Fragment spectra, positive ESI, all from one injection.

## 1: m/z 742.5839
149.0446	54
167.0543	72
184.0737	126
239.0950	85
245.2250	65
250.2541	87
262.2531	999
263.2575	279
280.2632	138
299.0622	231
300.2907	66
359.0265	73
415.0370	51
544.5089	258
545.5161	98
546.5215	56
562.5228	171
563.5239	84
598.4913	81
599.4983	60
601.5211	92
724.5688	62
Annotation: Likely formula C42H79NO9 ([M+H]+, ion C42H80NO9+). Class: Sphingolipids. Confidence 0.97. It comes off at 630 s.
Annotated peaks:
m/z 724.5688 C42H78NO8+
m/z 601.5211 C39H69O4+
m/z 544.5089 C36H66NO2+
m/z 300.2907 C18H38NO2+
m/z 280.2632 C18H34NO+
m/z 262.2531 C18H32N+
m/z 184.0737 C9H12O4+•
m/z 167.0543 C5H11O6+
m/z 149.0446 C5H9O5+

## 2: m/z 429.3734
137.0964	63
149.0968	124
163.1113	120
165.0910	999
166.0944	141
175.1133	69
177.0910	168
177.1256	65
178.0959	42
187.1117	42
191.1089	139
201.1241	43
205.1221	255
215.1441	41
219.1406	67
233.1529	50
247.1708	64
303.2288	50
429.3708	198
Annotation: The ion is C29H49O2+. Class: Prenol lipids. Confidence 0.98. It comes off at 632 s.
Structure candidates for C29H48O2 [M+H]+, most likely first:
Cc1c(C)c2c(c(C)c1O)CCC(C)(C=CCC(C)CCCC(C)CCCC(C)C)O2: 26%
none of these: 74%
Annotated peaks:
m/z 429.3708 C29H49O2+ (precursor)
m/z 233.1529 C15H21O2+
m/z 205.1221 C13H17O2+
m/z 187.1117 C13H15O+
m/z 177.0910 C11H13O2+
m/z 165.0910 C10H13O2+
m/z 163.1113 C11H15O+
m/z 149.0968 C10H13O+
m/z 137.0964 C9H13O+

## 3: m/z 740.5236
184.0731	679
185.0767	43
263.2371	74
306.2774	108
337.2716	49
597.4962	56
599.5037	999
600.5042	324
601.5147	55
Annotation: The ion is C41H75NO8P+. Class: Glycerophospholipids. Confidence 1.00. It comes off at 499 s.
Annotated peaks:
m/z 599.5037 C39H67O4+
m/z 263.2371 C18H31O+
m/z 184.0731 C5H15NO4P+

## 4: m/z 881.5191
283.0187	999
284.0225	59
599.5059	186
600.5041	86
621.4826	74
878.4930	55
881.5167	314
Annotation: Likely formula C45H79O13P ([M+Na]+, ion C45H79NaO13P+). Class: Glycerophospholipids. Confidence 0.97. It comes off at 527 s.
Annotated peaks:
m/z 881.5167 C45H79NaO13P+ (precursor)
m/z 599.5059 C39H67O4+
m/z 283.0187 C6H13NaO9P+

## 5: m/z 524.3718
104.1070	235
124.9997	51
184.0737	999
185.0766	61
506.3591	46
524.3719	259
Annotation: Level 3: LPC 18:0 | C26H54NO7P | [M+H]+. It comes off at 460 s.
Annotated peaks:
m/z 524.3719 C26H55NO7P+ (precursor)
m/z 506.3591 C26H53NO6P+
m/z 184.0737 C5H15NO4P+
m/z 124.9997 C2H6O4P+
m/z 104.1070 C5H14NO+

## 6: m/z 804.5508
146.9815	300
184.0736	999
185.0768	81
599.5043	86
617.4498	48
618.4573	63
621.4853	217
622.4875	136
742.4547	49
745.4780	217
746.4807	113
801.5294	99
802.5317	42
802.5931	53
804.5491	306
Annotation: The ion is C44H80NNaO8P+. Class: Glycerophospholipids. Confidence 0.98. It comes off at 604 s.
Annotated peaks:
m/z 804.5491 C44H80NNaO8P+ (precursor)
m/z 745.4780 C41H71NaO8P+
m/z 599.5043 C39H67O4+
m/z 146.9815 C2H5NaO4P+

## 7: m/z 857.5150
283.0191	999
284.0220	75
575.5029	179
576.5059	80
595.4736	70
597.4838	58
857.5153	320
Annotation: Likely formula C43H79O13P ([M+Na]+, ion C43H79NaO13P+). Class: Glycerophospholipids. Confidence 0.99. It comes off at 600 s.
Annotated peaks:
m/z 857.5153 C43H79NaO13P+ (precursor)
m/z 283.0191 C6H13NaO9P+

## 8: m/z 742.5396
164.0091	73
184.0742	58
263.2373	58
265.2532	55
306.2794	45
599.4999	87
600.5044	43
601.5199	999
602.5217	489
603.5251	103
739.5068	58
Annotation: The ion is C41H77NO8P+. Class: Glycerophospholipids. Confidence 0.99. It comes off at 563 s.
Annotated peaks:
m/z 601.5199 C39H69O4+
m/z 306.2794 C20H36NO+
m/z 265.2532 C18H33O+
m/z 263.2373 C18H31O+
m/z 184.0742 C5H15NO4P+

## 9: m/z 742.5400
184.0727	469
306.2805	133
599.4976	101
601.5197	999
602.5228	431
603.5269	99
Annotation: The ion is C41H77NO8P+. Class: Glycerophospholipids. Confidence 0.99. It comes off at 602 s.
Annotated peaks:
m/z 601.5197 C39H69O4+
m/z 184.0727 C5H15NO4P+

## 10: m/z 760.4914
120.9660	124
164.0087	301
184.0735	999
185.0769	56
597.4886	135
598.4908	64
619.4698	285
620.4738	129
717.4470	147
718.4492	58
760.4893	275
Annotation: The ion is C41H72NNaO8P+. Class: Glycerophospholipids. Confidence 0.98. It comes off at 607 s.
Annotated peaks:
m/z 760.4893 C41H72NNaO8P+ (precursor)
m/z 717.4470 C39H67NaO8P+
m/z 597.4886 C39H65O4+
m/z 164.0087 C2H8NNaO4P+

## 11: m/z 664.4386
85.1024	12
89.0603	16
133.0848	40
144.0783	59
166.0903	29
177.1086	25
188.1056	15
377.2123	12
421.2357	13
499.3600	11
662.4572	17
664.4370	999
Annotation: No confident match or formula. It comes off at 570 s.

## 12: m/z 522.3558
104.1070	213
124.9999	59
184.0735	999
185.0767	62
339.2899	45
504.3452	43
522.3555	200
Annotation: Fragments are those of a lysophosphatidylcholine. Mass fits LPC 18:1, C26H52NO7P, as [M+H]+. It comes off at 432 s.
Annotated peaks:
m/z 522.3555 C26H53NO7P+ (precursor)
m/z 504.3452 C26H51NO6P+
m/z 339.2899 C21H39O3+
m/z 184.0735 C5H15NO4P+
m/z 124.9999 C2H6O4P+
m/z 104.1070 C5H14NO+

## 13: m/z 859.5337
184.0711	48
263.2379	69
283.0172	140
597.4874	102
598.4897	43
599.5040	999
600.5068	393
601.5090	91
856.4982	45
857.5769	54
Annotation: Likely formula C45H79O13P ([M+H]+, ion C45H80O13P+). Class: Glycerophospholipids. Confidence 0.95. It comes off at 559 s.
Annotated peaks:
m/z 599.5040 C39H67O4+
m/z 263.2379 C18H31O+

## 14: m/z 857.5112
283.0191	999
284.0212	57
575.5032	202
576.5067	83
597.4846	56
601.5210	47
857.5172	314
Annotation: Likely formula C43H79O13P ([M+Na]+, ion C43H79NaO13P+). Class: Glycerophospholipids. Confidence 0.99. It comes off at 630 s.
Annotated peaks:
m/z 857.5172 C43H79NaO13P+ (precursor)
m/z 601.5210 C39H69O4+
m/z 283.0191 C6H13NaO9P+

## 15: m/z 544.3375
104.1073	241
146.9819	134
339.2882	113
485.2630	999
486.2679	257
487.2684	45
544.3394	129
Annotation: Tentative: LPC 18:1 (C26H52NO7P, [M+Na]+). Belongs to lysophosphatidylcholine. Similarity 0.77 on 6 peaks. It comes off at 433 s.
Annotated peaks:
m/z 485.2630 C23H43NaO7P+
m/z 146.9819 C2H5NaO4P+
m/z 104.1073 C5H14NO+

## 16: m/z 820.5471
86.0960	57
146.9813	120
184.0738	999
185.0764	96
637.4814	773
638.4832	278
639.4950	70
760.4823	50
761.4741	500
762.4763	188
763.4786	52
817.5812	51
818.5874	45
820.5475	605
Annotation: The ion is C44H80NNaO9P+. Class: Glycerophospholipids. Confidence 0.94. It comes off at 556 s.
Annotated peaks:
m/z 820.5475 C44H80NNaO9P+ (precursor)
m/z 761.4741 C41H71NaO9P+
m/z 146.9813 C2H5NaO4P+
m/z 86.0960 C5H12N+

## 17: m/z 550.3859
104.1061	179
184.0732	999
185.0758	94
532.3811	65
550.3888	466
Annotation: lysophosphatidylcholine; LPC 20:1; C28H56NO7P; [M+H]+. It comes off at 467 s.
Annotated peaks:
m/z 550.3888 C28H57NO7P+ (precursor)
m/z 184.0732 C5H15NO4P+
m/z 104.1061 C5H14NO+

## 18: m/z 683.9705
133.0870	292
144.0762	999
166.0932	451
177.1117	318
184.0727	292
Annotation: Not annotated. It comes off at 570 s.

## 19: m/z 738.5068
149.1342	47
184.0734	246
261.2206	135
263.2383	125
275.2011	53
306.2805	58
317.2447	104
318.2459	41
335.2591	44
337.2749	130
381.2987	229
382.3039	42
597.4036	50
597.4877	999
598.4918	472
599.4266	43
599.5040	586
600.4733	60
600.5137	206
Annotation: The ion is C41H73NO8P+. Class: Glycerophospholipids. Confidence 1.00. It comes off at 547 s.
Annotated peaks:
m/z 600.4733 C34H67NO5P+
m/z 599.5040 C39H67O4+
m/z 597.4877 C39H65O4+
m/z 381.2987 C23H41O4+
m/z 337.2749 C21H37O3+
m/z 335.2591 C21H35O3+
m/z 275.2011 C18H27O2+
m/z 261.2206 C18H29O+
m/z 184.0734 C5H15NO4P+

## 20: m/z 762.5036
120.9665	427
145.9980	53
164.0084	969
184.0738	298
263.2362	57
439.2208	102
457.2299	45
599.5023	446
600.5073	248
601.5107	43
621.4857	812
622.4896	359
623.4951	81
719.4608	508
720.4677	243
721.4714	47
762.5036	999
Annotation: The ion is C41H74NNaO8P+. Class: Glycerophospholipids. Confidence 0.95. It comes off at 650 s.
Annotated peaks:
m/z 762.5036 C41H74NNaO8P+ (precursor)
m/z 720.4677 C39H70NaO8P+•
m/z 719.4608 C39H69NaO8P+
m/z 439.2208 C21H37NaO6P+
m/z 263.2362 C18H31O+
m/z 164.0084 C2H8NNaO4P+
m/z 145.9980 C2H6NNaO3P+

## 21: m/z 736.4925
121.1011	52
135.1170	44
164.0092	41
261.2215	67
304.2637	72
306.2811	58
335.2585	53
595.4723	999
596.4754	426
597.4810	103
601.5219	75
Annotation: PE 36:6, C41H70NO8P, [M+H]+; phosphatidylethanolamine by its class-specific fragments. It comes off at 583 s.
Annotated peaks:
m/z 595.4723 C39H63O4+
m/z 335.2585 C21H35O3+
m/z 304.2637 C20H34NO+
m/z 261.2215 C18H29O+
m/z 135.1170 C10H15+
m/z 121.1011 C9H13+

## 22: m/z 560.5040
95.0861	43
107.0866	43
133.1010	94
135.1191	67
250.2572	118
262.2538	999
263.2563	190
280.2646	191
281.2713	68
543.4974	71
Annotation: Likely formula C36H65NO3 ([M+H]+, ion C36H66NO3+). Class: Sphingolipids. Confidence 0.96. It comes off at 638 s.
Annotated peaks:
m/z 280.2646 C18H34NO+
m/z 262.2538 C18H32N+
m/z 133.1010 C10H13+
m/z 95.0861 C7H11+

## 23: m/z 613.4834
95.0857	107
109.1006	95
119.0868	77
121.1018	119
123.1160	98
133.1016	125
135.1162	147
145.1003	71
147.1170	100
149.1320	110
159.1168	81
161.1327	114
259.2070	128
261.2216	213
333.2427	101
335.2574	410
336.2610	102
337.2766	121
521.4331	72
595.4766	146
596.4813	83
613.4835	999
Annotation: Likely formula C39H64O5 ([M+H]+, ion C39H65O5+). Class: Glycerolipids. Confidence 0.95. It comes off at 576 s.
Annotated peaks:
m/z 613.4835 C39H65O5+ (precursor)
m/z 596.4813 C39H64O4+•
m/z 521.4331 C36H57O2+
m/z 335.2574 C21H35O3+
m/z 333.2427 C21H33O3+
m/z 261.2216 C18H29O+
m/z 161.1327 C12H17+
m/z 159.1168 C12H15+
m/z 149.1320 C11H17+
m/z 147.1170 C11H15+
m/z 145.1003 C11H13+
m/z 135.1162 C10H15+
m/z 133.1016 C10H13+
m/z 123.1160 C9H15+
m/z 121.1018 C9H13+
m/z 109.1006 C8H13+
m/z 95.0857 C7H11+

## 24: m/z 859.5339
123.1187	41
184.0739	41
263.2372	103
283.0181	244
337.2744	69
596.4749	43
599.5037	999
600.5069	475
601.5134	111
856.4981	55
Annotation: Likely formula C45H79O13P ([M+H]+, ion C45H80O13P+). Class: Glycerophospholipids. Confidence 0.96. It comes off at 526 s.
Annotated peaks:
m/z 599.5037 C39H67O4+
m/z 337.2744 C21H37O3+
m/z 263.2372 C18H31O+

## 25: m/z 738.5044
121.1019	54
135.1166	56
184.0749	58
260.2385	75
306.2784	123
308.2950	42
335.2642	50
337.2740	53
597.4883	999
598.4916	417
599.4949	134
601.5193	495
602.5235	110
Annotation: The ion is C41H73NO8P+. Class: Glycerophospholipids. Confidence 0.99. It comes off at 604 s.
Annotated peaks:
m/z 601.5193 C39H69O4+
m/z 597.4883 C39H65O4+
m/z 337.2740 C21H37O3+
m/z 308.2950 C20H38NO+
m/z 306.2784 C20H36NO+
m/z 184.0749 C12H10NO+
m/z 135.1166 C10H15+
m/z 121.1019 C9H13+

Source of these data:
Source given for the study: food metagenome
MS platform: maXis
Preparation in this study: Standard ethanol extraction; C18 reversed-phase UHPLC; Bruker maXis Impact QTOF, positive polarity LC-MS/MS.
Extract: ethanol
Method: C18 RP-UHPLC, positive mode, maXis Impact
Project: GFOP - Food - Plate20 fruit/veg
